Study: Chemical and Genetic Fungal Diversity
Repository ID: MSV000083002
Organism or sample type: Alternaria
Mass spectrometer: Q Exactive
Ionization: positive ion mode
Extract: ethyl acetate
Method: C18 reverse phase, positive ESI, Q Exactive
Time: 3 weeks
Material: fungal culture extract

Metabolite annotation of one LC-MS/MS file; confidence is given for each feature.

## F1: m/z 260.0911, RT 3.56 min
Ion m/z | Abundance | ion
72.081 | 0.07 | 
105.033 | 0.22 | C7H5O+
186.055 | 0.24 | C11H8NO2+ (C3H6O2 lost)
214.086 | 0.37 | C13H12NO2+ (CH2O2 lost)
217.085 | 0.20 | C13H13O3+ (HNCO lost)
233.080 | 0.07 | C13H13O4+ (HCN lost)
241.085 | 0.22 | 
242.081 | 0.18 | C14H12NO3+ (H2O lost)
243.064 | 0.06 | C14H11O4+ (NH3 lost)
260.091 | 1.00 | precursor
Interpretation: Likely formula C14H13NO4 ([M+H]+, ion C14H14NO4+).

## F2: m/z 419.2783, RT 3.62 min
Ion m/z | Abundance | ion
81.070 | 0.35 | C6H9+
93.070 | 0.38 | C7H9+
95.085 | 0.44 | C7H11+
107.085 | 0.31 | C8H11+
109.101 | 0.29 | C8H13+
177.091 | 0.35 | 
365.246 | 0.30 | C25H33O2+ (3 H2O lost)
383.257 | 0.85 | C25H35O3+ (2 H2O lost)
401.268 | 1.00 | C25H37O4+ (H2O lost)
419.278 | 0.63 | precursor
Interpretation: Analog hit: a known compound | CC(CCC(=O)O)C1CCC2C3CC(=O)C4CC(O)CCC4(C)C3CCC12C | [M+H]+ | delta +27.9949 | +CO. 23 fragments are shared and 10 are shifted. Formula C25H38O5, [M+H]+. The formula is firmer than the structure.

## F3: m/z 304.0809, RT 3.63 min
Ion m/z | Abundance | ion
113.059 | 1.00 | C6H9O2+
151.039 | 0.07 | C8H7O3+
163.111 | 0.06 | 
181.122 | 0.06 | 
221.117 | 0.07 | 
230.044 | 0.07 | C12H8NO4+ (C3H6O2 lost)
258.076 | 0.11 | C14H12NO4+ (CH2O2 lost)
267.195 | 0.07 | 
286.071 | 0.19 | C15H12NO5+ (H2O lost)
304.081 | 0.55 | precursor
Interpretation: Likely formula C15H13NO6 ([M+H]+, ion C15H14NO6+).

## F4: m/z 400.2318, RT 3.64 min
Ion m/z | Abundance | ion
83.049 | 0.28 | C5H7O+
111.044 | 1.00 | C6H7O2+
129.054 | 0.41 | C6H9O3+
133.101 | 0.18 | 
159.117 | 0.16 | C12H15+
161.132 | 0.21 | C12H17+
173.132 | 0.18 | C13H17+
177.127 | 0.26 | C12H17O+
219.137 | 0.31 | C14H19O2+
237.148 | 0.22 | C14H21O3+
Interpretation: Likely formula C20H30O7 ([M+NH4]+, ion C20H34NO7+).

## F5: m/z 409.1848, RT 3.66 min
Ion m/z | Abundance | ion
109.028 | 0.57 | C6H5O2+
111.044 | 0.49 | C6H7O2+
151.072 | 0.71 | 
161.096 | 0.70 | C11H13O+
175.111 | 1.00 | C12H15O+
177.127 | 0.64 | C12H17O+
203.106 | 0.85 | C13H15O2+
327.158 | 0.80 | C20H23O4+ (CH6O4 lost)
355.153 | 0.75 | C21H23O5+ (3 H2O lost)
373.164 | 0.73 | C21H25O6+ (2 H2O lost)
Interpretation: Likely formula C21H28O8 ([M+H]+, ion C21H29O8+).
